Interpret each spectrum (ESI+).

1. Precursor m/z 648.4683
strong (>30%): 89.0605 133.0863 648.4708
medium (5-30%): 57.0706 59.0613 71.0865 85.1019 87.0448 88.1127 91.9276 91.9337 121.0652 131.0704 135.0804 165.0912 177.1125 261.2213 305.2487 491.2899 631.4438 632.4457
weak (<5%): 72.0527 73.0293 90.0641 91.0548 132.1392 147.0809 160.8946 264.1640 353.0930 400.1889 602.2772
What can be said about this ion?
Ion formula C34H66NO10+; adduct and structure open. RT 3.6 min.
Peak assignments: 648.4708: C34H66NO10+ precursor | 631.4438: C34H63O10+ | 491.2899: C24H43O10+ | 305.2487: C20H33O2+ | 261.2213: C18H29O+ | 165.0912: C10H13O2+ | 147.0809: C10H11O+ | 135.0804: C9H11O+ | 131.0704: C6H11O3+ | 121.0652: C8H9O+ | 87.0448: C4H7O2+ | 85.1019: C6H13+ | 71.0865: C5H11+ | 57.0706: C4H9+

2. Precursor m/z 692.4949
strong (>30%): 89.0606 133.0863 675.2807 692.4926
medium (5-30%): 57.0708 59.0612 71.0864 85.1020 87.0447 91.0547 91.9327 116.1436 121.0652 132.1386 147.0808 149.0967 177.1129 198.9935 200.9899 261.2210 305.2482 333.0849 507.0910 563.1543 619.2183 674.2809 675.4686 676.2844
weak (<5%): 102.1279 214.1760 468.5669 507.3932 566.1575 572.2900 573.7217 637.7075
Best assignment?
C36H70NO11+; most likely C36H66O11 as [M+NH4]+. No structure assigned. Likely class: Phenol ethers. RT 3.6 min.
Peak assignments: 692.4926: C36H70NO11+ precursor | 675.4686: C36H67O11+ | 507.3932: C27H55O8+ | 333.0849: C13H17O10+ | 305.2482: C20H33O2+ | 200.9899: C3H5O10+ | 177.1129: C8H17O4+ | 149.0967: C10H13O+ | 147.0808: C10H11O+ | 133.0863: C6H13O3+ | 121.0652: C8H9O+ | 91.0547: C7H7+ | 89.0606: C4H9O2+ | 87.0447: C4H7O2+ | 85.1020: C6H13+ | 71.0864: C5H11+ | 57.0708: C4H9+
Candidates for C36H66O11 [M+NH4]+, with the chance of each: CCCCCCCCCCc1ccc(OCCOCCOCCOCCOCCOCCOCCOCCOCCOCCO)cc1 (in silico) (11%) | CCCCCCCCCCc1ccccc1OCCOCCOCCOCCOCCOCCOCCOCCOCCOCCO (7%) | not listed (82%)

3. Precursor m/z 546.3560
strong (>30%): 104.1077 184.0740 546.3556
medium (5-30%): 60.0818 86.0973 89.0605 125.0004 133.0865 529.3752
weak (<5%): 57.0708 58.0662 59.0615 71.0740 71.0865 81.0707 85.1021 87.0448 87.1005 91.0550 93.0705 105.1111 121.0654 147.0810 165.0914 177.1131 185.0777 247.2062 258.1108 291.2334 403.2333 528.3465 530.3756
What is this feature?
LPC 20:3, C28H52NO7P, [M+H]+; lysophosphatidylcholine by its class-specific fragments. Double-bond position and branching are not determined. RT 3.6 min.
Peak assignments: 546.3556: C28H53NO7P+ precursor | 528.3465: C28H51NO6P+ | 184.0740: C5H15NO4P+ | 125.0004: C2H6O4P+ | 121.0654: C8H9O+ | 104.1077: C5H14NO+ | 86.0973: C5H12N+ | 60.0818: C3H10N+

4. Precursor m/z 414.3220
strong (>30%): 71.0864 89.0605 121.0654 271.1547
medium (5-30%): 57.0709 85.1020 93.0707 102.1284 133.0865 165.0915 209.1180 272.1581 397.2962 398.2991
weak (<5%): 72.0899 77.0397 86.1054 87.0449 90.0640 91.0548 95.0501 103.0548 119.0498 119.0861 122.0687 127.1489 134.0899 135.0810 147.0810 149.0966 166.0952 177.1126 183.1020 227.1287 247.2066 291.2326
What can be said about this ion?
Ion formula C23H44NO5+; adduct and structure open. RT 3.6 min.
Peak assignments: 397.2962: C23H41O5+ | 271.1547: C14H23O5+ | 209.1180: C12H17O3+ | 165.0915: C10H13O2+ | 147.0810: C10H11O+ | 121.0654: C8H9O+ | 93.0707: C7H9+ | 85.1020: C6H13+ | 71.0864: C5H11+ | 57.0709: C4H9+

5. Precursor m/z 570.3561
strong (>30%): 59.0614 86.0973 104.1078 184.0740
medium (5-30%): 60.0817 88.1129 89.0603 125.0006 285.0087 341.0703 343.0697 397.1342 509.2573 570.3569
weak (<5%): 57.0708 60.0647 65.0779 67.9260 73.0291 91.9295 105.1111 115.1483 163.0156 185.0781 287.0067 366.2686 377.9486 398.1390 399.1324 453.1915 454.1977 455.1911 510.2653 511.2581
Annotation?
[M+H]+ of LPC 22:5, C30H52NO7P (rule-based lipid annotation). RT 3.6 min.
Peak assignments: 570.3569: C30H53NO7P+ precursor | 184.0740: C5H15NO4P+ | 125.0006: C2H6O4P+ | 104.1078: C5H14NO+ | 88.1129: C5H14N+ | 86.0973: C5H12N+ | 60.0817: C3H10N+

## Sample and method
Organism or sample type: Homo sapiens
Instrument: Q-Exactive
Study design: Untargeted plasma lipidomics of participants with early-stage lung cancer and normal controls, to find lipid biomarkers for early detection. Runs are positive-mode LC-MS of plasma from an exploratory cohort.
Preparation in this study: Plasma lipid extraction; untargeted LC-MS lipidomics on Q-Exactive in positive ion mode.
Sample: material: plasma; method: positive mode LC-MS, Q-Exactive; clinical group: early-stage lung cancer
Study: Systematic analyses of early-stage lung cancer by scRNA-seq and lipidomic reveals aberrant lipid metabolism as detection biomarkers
